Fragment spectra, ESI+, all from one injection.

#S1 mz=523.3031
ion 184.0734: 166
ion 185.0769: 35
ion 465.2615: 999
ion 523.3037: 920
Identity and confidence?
Likely formula C30H44O6 ([M+Na]+, ion C30H44NaO6+). It comes off at 10.3 min.
Annotated peaks: 523.3037 = C30H44NaO6+ precursor; 465.2615 = C27H38NaO5+; 184.0734 = C9H12O4+•

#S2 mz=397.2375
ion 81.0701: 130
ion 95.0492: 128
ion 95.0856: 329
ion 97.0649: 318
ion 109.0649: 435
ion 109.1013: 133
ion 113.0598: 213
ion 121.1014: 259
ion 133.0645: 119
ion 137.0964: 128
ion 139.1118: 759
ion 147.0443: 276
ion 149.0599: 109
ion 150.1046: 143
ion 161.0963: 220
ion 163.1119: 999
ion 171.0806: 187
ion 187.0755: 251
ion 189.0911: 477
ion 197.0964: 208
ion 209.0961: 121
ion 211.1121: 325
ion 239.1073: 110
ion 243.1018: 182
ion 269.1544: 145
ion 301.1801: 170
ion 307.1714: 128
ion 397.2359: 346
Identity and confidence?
Ion formula probably C25H33O4+. It comes off at 10.9 min.
Annotated peaks: 397.2359 = C25H33O4+ precursor; 301.1801 = C19H25O3+; 269.1544 = C18H21O2+; 243.1018 = C15H15O3+; 239.1073 = C16H15O2+; 211.1121 = C15H15O+; 209.0961 = C15H13O+; 197.0964 = C14H13O+; 189.0911 = C12H13O2+; 187.0755 = C12H11O2+; 171.0806 = C12H11O+; 163.1119 = C11H15O+; 161.0963 = C11H13O+; 150.1046 = C10H14O+•; 149.0599 = C9H9O2+; 147.0443 = C9H7O2+; 139.1118 = C9H15O+; 137.0964 = C9H13O+; 133.0645 = C9H9O+; 121.1014 = C9H13+; 113.0598 = C6H9O2+; 109.1013 = C8H13+; 109.0649 = C7H9O+; 97.0649 = C6H9O+; 95.0856 = C7H11+; 95.0492 = C6H7O+; 81.0701 = C6H9+

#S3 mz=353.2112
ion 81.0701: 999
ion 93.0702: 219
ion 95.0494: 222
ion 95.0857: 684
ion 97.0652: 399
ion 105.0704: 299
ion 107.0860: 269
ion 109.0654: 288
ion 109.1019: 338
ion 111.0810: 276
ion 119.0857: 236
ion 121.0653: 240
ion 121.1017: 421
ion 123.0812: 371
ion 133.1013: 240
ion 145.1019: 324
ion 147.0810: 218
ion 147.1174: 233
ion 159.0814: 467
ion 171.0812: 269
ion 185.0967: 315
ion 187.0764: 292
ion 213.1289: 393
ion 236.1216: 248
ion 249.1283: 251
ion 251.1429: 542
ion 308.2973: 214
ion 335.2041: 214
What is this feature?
The ion is C23H29O3+. It comes off at 10.5 min.
Annotated peaks: 251.1429 = C18H19O+; 249.1283 = C18H17O+; 187.0764 = C12H11O2+; 185.0967 = C13H13O+; 171.0812 = C12H11O+; 159.0814 = C11H11O+; 147.1174 = C11H15+; 147.0810 = C10H11O+; 133.1013 = C10H13+; 123.0812 = C8H11O+; 121.1017 = C9H13+; 121.0653 = C8H9O+; 119.0857 = C9H11+; 111.0810 = C7H11O+; 109.1019 = C8H13+; 109.0654 = C7H9O+; 107.0860 = C8H11+; 105.0704 = C8H9+; 97.0652 = C6H9O+; 95.0857 = C7H11+; 95.0494 = C6H7O+; 93.0702 = C7H9+; 81.0701 = C6H9+

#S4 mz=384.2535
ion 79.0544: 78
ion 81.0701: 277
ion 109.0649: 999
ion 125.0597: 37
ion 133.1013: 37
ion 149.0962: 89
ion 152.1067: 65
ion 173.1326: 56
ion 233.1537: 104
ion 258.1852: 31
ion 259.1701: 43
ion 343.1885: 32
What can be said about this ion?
The ion is C24H34NO3+. It comes off at 10.1 min.
Annotated peaks: 259.1701 = C17H23O2+; 233.1537 = C15H21O2+; 173.1326 = C13H17+; 152.1067 = C9H14NO+; 149.0962 = C10H13O+; 109.0649 = C7H9O+; 81.0701 = C6H9+; 79.0544 = C6H7+

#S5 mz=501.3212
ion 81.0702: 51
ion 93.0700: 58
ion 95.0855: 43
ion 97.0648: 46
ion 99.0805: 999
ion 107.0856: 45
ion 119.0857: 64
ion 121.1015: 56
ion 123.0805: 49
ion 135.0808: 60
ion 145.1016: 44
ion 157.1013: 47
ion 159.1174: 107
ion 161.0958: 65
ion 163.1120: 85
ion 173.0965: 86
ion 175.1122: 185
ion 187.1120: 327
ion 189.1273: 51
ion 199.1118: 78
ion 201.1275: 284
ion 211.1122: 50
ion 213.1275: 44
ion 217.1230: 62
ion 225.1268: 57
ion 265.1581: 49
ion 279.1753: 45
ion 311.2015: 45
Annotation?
The ion is C30H45O6+. It comes off at 10.3 min.
Annotated peaks: 311.2015 = C21H27O2+; 279.1753 = C20H23O+; 265.1581 = C19H21O+; 225.1268 = C16H17O+; 217.1230 = C14H17O2+; 213.1275 = C15H17O+; 211.1122 = C15H15O+; 201.1275 = C14H17O+; 199.1118 = C14H15O+; 189.1273 = C13H17O+; 187.1120 = C13H15O+; 175.1122 = C12H15O+; 173.0965 = C12H13O+; 163.1120 = C11H15O+; 161.0958 = C11H13O+; 159.1174 = C12H15+; 157.1013 = C12H13+; 135.0808 = C9H11O+; 123.0805 = C8H11O+; 121.1015 = C9H13+; 119.0857 = C9H11+; 107.0856 = C8H11+; 99.0805 = C6H11O+; 97.0648 = C6H9O+; 95.0855 = C7H11+; 93.0700 = C7H9+; 81.0702 = C6H9+

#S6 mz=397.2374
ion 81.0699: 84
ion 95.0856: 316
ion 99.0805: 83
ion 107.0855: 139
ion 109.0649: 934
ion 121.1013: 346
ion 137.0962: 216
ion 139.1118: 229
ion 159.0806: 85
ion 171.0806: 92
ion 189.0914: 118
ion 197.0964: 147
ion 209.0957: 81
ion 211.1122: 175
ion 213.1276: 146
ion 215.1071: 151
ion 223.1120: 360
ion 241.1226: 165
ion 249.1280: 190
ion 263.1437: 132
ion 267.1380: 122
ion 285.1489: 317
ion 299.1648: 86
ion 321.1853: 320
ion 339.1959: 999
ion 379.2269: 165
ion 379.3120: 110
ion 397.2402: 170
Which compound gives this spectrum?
The ion is C25H33O4+. It comes off at 10.4 min.
Annotated peaks: 397.2402 = C25H33O4+ precursor; 379.2269 = C25H31O3+; 339.1959 = C22H27O3+; 321.1853 = C22H25O2+; 299.1648 = C19H23O3+; 285.1489 = C18H21O3+; 267.1380 = C18H19O2+; 263.1437 = C19H19O+; 249.1280 = C18H17O+; 241.1226 = C16H17O2+; 223.1120 = C16H15O+; 215.1071 = C14H15O2+; 213.1276 = C15H17O+; 211.1122 = C15H15O+; 209.0957 = C15H13O+; 197.0964 = C14H13O+; 189.0914 = C12H13O2+; 171.0806 = C12H11O+; 159.0806 = C11H11O+; 139.1118 = C9H15O+; 137.0962 = C9H13O+; 121.1013 = C9H13+; 109.0649 = C7H9O+; 107.0855 = C8H11+; 99.0805 = C6H11O+; 95.0856 = C7H11+; 81.0699 = C6H9+

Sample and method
Source given for the study: environmental samples
Acquired on: Q Exactive
Study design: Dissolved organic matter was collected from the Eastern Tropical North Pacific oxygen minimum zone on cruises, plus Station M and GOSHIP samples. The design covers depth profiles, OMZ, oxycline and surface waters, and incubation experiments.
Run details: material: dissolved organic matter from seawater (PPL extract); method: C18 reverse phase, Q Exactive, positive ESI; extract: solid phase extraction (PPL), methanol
Study: Lab ETNP 2017 and 2018
Keywords: DOM, marine metabolomes
